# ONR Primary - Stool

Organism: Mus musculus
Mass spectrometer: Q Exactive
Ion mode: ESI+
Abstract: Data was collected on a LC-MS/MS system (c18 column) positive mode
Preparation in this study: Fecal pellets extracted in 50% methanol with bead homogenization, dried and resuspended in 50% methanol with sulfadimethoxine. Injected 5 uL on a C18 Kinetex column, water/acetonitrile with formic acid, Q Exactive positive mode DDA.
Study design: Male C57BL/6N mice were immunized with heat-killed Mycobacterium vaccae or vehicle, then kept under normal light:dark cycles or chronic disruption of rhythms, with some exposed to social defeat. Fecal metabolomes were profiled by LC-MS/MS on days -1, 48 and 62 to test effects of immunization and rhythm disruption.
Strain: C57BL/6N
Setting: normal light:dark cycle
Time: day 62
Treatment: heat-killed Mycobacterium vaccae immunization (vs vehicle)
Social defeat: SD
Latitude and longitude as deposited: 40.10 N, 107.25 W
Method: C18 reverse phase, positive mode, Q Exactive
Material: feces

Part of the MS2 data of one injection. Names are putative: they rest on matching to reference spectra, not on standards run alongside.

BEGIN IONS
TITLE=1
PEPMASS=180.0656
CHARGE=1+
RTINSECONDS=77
54.0489 4
65.0391 4 C5H5+
67.0549 4 C5H7+
80.0495 4 C5H6N+
96.9155 4
106.0655 21 C7H8N+ loss of C2H2O3
108.0443 100 C6H6NO+ loss of C3H4O2
134.0601 46 C8H8NO+ loss of CH2O2
152.0705 48 C8H10NO2+ loss of CO
180.0639 14 C9H10NO3+ (precursor)
END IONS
Composition C9H10NO3+; not identified further.
Chance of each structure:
- 2-[2-formyl-5-(hydroxymethyl)pyrrol-1-yl]propanoic acid, CC(C(=O)O)n1c(C=O)ccc1CO as [M+H-H2O]+ (in silico): 17%
- CC1C(=O)OCc2ccc(C=O)n21 as [M+H]+: 4%
- not listed: 79%

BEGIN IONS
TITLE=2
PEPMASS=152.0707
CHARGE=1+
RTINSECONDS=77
58.0657 16
59.0733 17
70.9423 6
71.9368 4
79.0546 8 C6H7+ loss of C2H3NO2
80.0496 9 C5H6N+ loss of C3H4O2
106.0652 44 C7H8N+ loss of CH2O2
108.0444 100 C6H6NO+ loss of C2H4O
109.0473 4
111.9687 4
134.0601 37 C8H8NO+ loss of H2O
152.0710 26 C8H10NO2+ (precursor)
END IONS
Composition C8H10NO2+; not identified further. May be an in-source fragment.

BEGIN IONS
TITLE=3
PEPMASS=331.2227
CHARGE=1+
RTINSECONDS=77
84.0809 100 C5H10N+
130.0862 95 C6H12NO2+
167.9933 4
184.0430 24
268.1907 21 C15H26NO3+ loss of CH5NO2
331.2215 48 C16H31N2O5+ (precursor)
END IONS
Likely formula C16H30N2O5 ([M+H]+, ion C16H31N2O5+). Likely class: Carboxylic acids and derivatives.
Chance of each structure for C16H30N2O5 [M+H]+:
- NC(CCCCNC(=O)CCCCCCCCC(=O)O)C(=O)O (in silico): 12%
- NCCCCC(NC(=O)CCCCCCCCC(=O)O)C(=O)O (in silico): 7%
- not listed: 81%

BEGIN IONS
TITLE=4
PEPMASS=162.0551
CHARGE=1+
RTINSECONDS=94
67.0420 1
69.0947 1
78.0584 1
84.9597 5
89.0381 1 C7H5+ loss of C2H3NO2
116.0495 6 C8H6N+ loss of CH2O2
117.0331 2 C8H5O+ loss of CH3NO
118.9225 1
128.8359 1
134.0603 12 C8H8NO+ loss of CO
135.0441 12 C8H7O2+ loss of HCN
144.0439 8 C9H6NO+ loss of H2O
145.0284 6 C9H5O2+ loss of NH3
162.0549 100 C9H8NO2+ (precursor)
END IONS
Composition C9H8NO2+; not identified further.
Chance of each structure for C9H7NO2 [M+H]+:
- 3-(3,4-dihydroxyphenyl)prop-2-enenitrile, N#CC=Cc1ccc(O)c(O)c1: 14%
- 3-(2-isocyanoethenyl)benzene-1,2-diol, [C-]#[N+]C=Cc1cccc(O)c1O: 4%
- not listed: 82%

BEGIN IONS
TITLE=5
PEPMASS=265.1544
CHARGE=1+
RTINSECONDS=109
72.0811 5 C4H10N+ from *CCCCN
89.1076 4 C4H13N2+ from *NCCCCN
115.0867 2 C5H11N2O+ from *C(=O)NCCCCN
117.0334 2 C8H5O+
145.0285 21 C9H5O2+
177.0547 100 C10H9O3+ feruloyl acylium
178.0589 3
248.1282 5 C14H18NO3+ loss of NH3
265.1546 12 C14H21N2O3+ (precursor)
END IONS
Neutral formula C14H20N2O3 ([M+H]+); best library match Feruloylputrescine, SMILES COc1cc(C=CC(=O)NCCCCN)ccc1O. A positional isomer or stereoisomer could give the same spectrum. Class: Phenylpropanoids and polyketides > Cinnamic acids and derivatives.

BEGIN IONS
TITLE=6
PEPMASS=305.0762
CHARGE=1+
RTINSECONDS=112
70.9663 5
93.8827 5
116.0494 7 C8H6N+
144.0446 37 C9H6NO+
147.9544 6
172.0395 100 C10H6NO2+
187.0866 12 C11H11N2O+
189.0653 8 C10H9N2O2+
190.0496 41 C10H8NO3+
199.0506 7 C11H7N2O2+
215.0819 22 C12H11N2O2+ loss of C2H2O4
241.0590 7
264.0185 14
282.0285 26
287.0663 10 C14H11N2O5+ loss of H2O
305.0762 79 C14H13N2O6+ (precursor)
END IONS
Likely formula C14H12N2O6 ([M+H]+, ion C14H13N2O6+). Likely class: Carboxylic acids and derivatives.
Chance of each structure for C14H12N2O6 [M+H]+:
- 2-(2-oxo-1,2-dihydroquinoline-4-carboxamido)succinic acid, O=C(O)CC(NC(=O)c1cc(O)nc2ccccc12)C(=O)O: 15%
- not listed: 85%

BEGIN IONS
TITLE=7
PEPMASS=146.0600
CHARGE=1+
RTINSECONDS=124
55.9351 2
84.0449 2
84.0806 3
85.0284 3
86.0966 18
91.0542 40 C7H7+ loss of C2HNO
91.9131 2
106.9008 2
117.0336 2
118.0653 12 C8H8N+ loss of CO
119.0492 100 C8H7O+ loss of HCN
119.0856 2
122.0192 15
123.9644 9
128.9510 8
146.0600 95 C9H8NO+ (precursor)
END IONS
Composition C9H8NO+; not identified further.

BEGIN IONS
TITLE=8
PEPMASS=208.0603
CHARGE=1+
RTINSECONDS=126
62.9248 3
79.0750 3
81.1157 4
149.0602 18 C9H9O2+ loss of CHNO2
162.0549 100 C9H8NO2+ loss of CH2O2
208.0616 18 C10H10NO4+ (precursor)
END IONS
Likely formula C10H9NO4 ([M+H]+, ion C10H10NO4+).

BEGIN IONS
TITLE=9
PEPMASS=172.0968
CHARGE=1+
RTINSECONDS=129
55.9943 1
56.0706 2
69.0702 94 C5H9+
70.0655 2
72.0447 9 C3H6NO+
72.0811 8 C4H10N+
83.0857 3
84.0810 4
86.0965 59 C5H12N+ loss of C3H2O3
87.0079 4 C3H3O3+ loss of C5H11N
89.0710 12
89.9400 2
92.9946 2
98.0236 3
104.0342 100 C3H6NO3+ loss of C5H8
111.0805 2
112.0758 19 C6H10NO+ loss of C2H4O2
116.0345 27 C4H6NO3+ loss of C4H8
117.0706 2
118.1094 2
130.9662 3
148.9769 10
154.0862 18 C8H12NO2+ loss of H2O
172.0969 72 C8H14NO3+ (precursor)
END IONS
Composition C8H14NO3+; not identified further.

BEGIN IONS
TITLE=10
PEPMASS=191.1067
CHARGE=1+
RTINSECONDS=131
82.9695 3
91.0542 14 C7H7+
93.0699 7 C7H9+ loss of C5H6O2
105.0698 5 C8H9+ loss of C4H6O2
107.0857 7 C8H11+ loss of C4H4O2
119.0855 6 C9H11+ loss of C3H4O2
121.0642 4 C8H9O+ loss of C4H6O
131.0855 60 C10H11+ loss of C2H4O2
145.0646 6 C10H9O+ loss of C2H6O
145.1011 32 C11H13+ loss of CH2O2
146.0591 8
147.0807 4 C10H11O+ loss of C2H4O
149.0960 16 C10H13O+ loss of C2H2O
163.0751 14 C10H11O2+ loss of C2H4
163.1119 6 C11H15O+ loss of CO
173.0960 29 C12H13O+ loss of H2O
173.1322 5
191.1062 100 C12H15O2+ (precursor)
END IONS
Composition C12H15O2+; not identified further.

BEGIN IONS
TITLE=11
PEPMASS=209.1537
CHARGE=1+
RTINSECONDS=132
55.0547 11 C4H7+
71.0495 9 C4H7O+
79.0546 12 C6H7+
81.0698 10 C6H9+
83.0494 50 C5H7O+
83.0853 8 C6H11+
85.0647 8 C5H9O+
93.0700 11 C7H9+
97.0648 8 C6H9O+
107.0495 9 C7H7O+
107.0855 32 C8H11+
109.1012 8 C8H13+
121.0652 15 C8H9O+ loss of C5H12O
121.1011 59 C9H13+ loss of C4H8O2
125.0600 10 C7H9O2+ loss of C6H12
131.0854 72 C10H11+ loss of C3H10O2
133.1013 8 C10H13+ loss of C3H8O2
145.1011 36 C11H13+ loss of C2H8O2
149.0596 14
149.0961 100 C10H13O+ loss of C3H8O
151.1118 16 C10H15O+ loss of C3H6O
163.1118 44 C11H15O+ loss of C2H6O
164.1069 12
165.0921 7 C10H13O2+ loss of C3H8
167.1428 56 C11H19O+ loss of C2H2O
191.1062 78
191.1425 7 C13H19O+ loss of H2O
209.1536 29 C13H21O2+ (precursor)
END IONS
Composition C13H21O2+; not identified further.

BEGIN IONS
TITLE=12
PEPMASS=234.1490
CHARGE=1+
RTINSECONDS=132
59.0499 3 C3H7O+
103.8781 3
148.0754 15 C9H10NO+ loss of C5H10O
176.1071 14 C11H14NO+ loss of C3H6O
192.1382 15 C12H18NO+ loss of C2H2O
216.1386 20 C14H18NO+ loss of H2O
234.1483 100 C14H20NO2+ (precursor)
END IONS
Composition C14H20NO2+; not identified further.

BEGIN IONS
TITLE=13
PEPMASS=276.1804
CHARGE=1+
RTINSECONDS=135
62.0606 2
71.0397 2
72.0446 2
84.0809 3
147.0440 4 C9H7O2+
163.0387 4
198.1488 12 C11H20NO2+ loss of C2H6O3
215.8953 2
216.1596 100 C11H22NO3+ loss of C2H4O2
217.1649 2
260.0920 4
276.1801 26 C13H26NO5+ (precursor)
END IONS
Likely formula C13H25NO5 ([M+H]+, ion C13H26NO5+).

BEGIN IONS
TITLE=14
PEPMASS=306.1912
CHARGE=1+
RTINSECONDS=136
62.0605 14 C2H8NO+
70.0656 15 C4H8N+
84.0809 3 C5H10N+
86.0966 4 C5H12N+
114.0549 5 C5H8NO2+
114.9809 3
132.0656 17 C5H10NO3+
162.0812 4
194.9954 4
210.1487 40 C12H20NO2+ loss of C2H8O4
226.1800 5 C13H24NO2+ loss of CH4O4
228.1595 73 C12H22NO3+ loss of C2H6O3
246.1704 74 C12H24NO4+ loss of C2H4O2
252.1591 16 C14H22NO3+ loss of 3 H2O
270.1699 22 C14H24NO4+ loss of 2 H2O
288.1801 14 C14H26NO5+ loss of H2O
306.1909 100 C14H28NO6+ (precursor)
END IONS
Likely formula C14H27NO6 ([M+H]+, ion C14H28NO6+).

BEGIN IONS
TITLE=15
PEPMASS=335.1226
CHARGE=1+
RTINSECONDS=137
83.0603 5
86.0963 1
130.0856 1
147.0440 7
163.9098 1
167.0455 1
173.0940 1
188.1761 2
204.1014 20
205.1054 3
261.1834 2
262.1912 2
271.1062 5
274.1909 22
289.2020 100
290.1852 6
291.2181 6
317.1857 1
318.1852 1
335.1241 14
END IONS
Not annotated.

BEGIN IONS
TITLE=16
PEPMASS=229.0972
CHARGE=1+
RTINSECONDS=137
70.0655 11 C4H8N+
74.1086 2
81.9296 2
86.0965 23
130.0498 2
137.0229 2
157.0788 2
181.1592 2
183.0916 90 C12H11N2+ loss of CH2O2
201.1236 3
229.0975 100 C13H13N2O2+ (precursor)
END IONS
Ion formula probably C13H13N2O2+.
Chance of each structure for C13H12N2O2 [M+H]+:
- CC1=NC(C(=O)O)Cc2c1[nH]c1ccccc21: 32%
- not listed: 68%

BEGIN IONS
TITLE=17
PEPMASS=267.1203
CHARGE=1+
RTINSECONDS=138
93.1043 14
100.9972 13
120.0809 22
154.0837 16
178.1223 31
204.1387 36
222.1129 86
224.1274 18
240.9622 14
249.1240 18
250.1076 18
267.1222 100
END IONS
Unassigned.

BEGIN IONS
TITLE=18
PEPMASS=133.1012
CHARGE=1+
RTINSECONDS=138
55.0546 4 C4H7+ loss of C6H6
64.9854 1
69.0336 1
72.9373 1
74.0238 5
79.0544 2
86.0602 1
86.0965 10
87.0995 2
88.0394 1
91.0543 42 C7H7+ loss of C3H6
91.9481 1
93.0700 1
105.0699 88 C8H9+ loss of C2H4
106.0733 2
131.0860 7
133.1012 100 C10H13+ (precursor)
END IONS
Level 4: C10H13+.

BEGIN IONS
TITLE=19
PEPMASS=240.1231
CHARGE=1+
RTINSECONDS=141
95.1070 2
117.1019 1
125.0475 2
126.0550 12 C6H8NO2+
194.1174 71 C11H16NO2+ loss of CH2O2
195.1209 2
199.0882 2
222.1124 3
240.1230 100 C12H18NO4+ (precursor)
END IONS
Likely formula C12H17NO4 ([M+H]+, ion C12H18NO4+). Likely class: Carboxylic acids and derivatives.

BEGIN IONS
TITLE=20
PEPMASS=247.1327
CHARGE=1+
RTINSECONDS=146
69.0338 19 C4H5O+
93.0699 14 C7H9+
95.0491 25 C6H7O+
105.0699 36 C8H9+
109.0649 20 C7H9O+
119.0855 26 C9H11+
121.0647 17 C8H9O+
123.0804 33 C8H11O+
131.0855 21 C10H11+
135.0804 13 C9H11O+
145.1012 25 C11H13+
147.0804 22 C10H11O+
157.1012 35 C12H13+ loss of C3H6O3
159.0807 21 C11H11O+ loss of C4H8O2
159.1169 31 C12H15+ loss of C3H4O3
161.0962 16 C11H13O+ loss of C4H6O2
165.0912 22 C10H13O2+ loss of C5H6O
173.0962 17 C12H13O+ loss of C3H6O2
173.1325 19 C13H17+ loss of C2H2O3
175.1116 19 C12H15O+ loss of C3H4O2
183.1168 14 C14H15+ loss of CH2O2 + H2O
187.1116 30 C13H15O+ loss of C2H4O2
199.1117 16 C14H15O+ loss of CH4O2
201.1273 35 C14H17O+ loss of CH2O2
203.1071 14 C13H15O2+ loss of C2H4O
211.1118 20 C15H15O+ loss of 2 H2O
229.1223 30 C15H17O2+ loss of H2O
247.1327 100 C15H19O3+ (precursor)
END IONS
Composition C15H19O3+; not identified further. Likely class: Prenol lipids.

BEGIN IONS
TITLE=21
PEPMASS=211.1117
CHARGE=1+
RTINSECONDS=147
69.0337 2 C4H5O+
81.0701 1
84.0808 4
85.0650 1
91.0540 1 C7H7+
111.1237 1
130.0859 1
133.1012 5
141.0697 4 C11H9+ loss of C4H6O
142.0779 1
143.0856 1 C11H11+ loss of C4H4O
147.1172 1
148.1120 2
151.1121 4
153.0710 3
155.0856 14 C12H11+ loss of C3H4O
167.0714 2
167.0858 5 C13H11+ loss of C2H4O
168.0935 16 C13H12+•
169.1010 1 C13H13+ loss of C2H2O
178.0782 3 C14H10+•
181.0652 6 C13H9O+ loss of C2H6
181.1013 3 C14H13+ loss of CH2O
183.1169 30 C14H15+ loss of CO
184.1201 1
193.1013 22 C15H13+ loss of H2O
196.0879 24 C14H12O+•
211.1118 100 C15H15O+ (precursor)
END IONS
The ion is best explained as C15H15O+. Co-elutes with 20, which gives this ion as a fragment: possibly formed in the source.

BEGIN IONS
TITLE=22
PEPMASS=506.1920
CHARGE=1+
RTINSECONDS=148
70.0656 8 C4H8N+
86.0966 5 C5H12N+
119.0731 32 C8H9N+•
125.8464 5
136.0757 37 C8H10NO+
215.0922 6 C10H15O5+
252.1015 6 C16H14NO2+
269.1281 33 C16H17N2O2+
298.1061 13 C14H18O7+•
315.1335 100 C17H19N2O4+
372.0839 10 C17H14N3O7+
461.1683 6
END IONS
Likely formula C27H27N3O7 ([M+H]+, ion C27H28N3O7+).
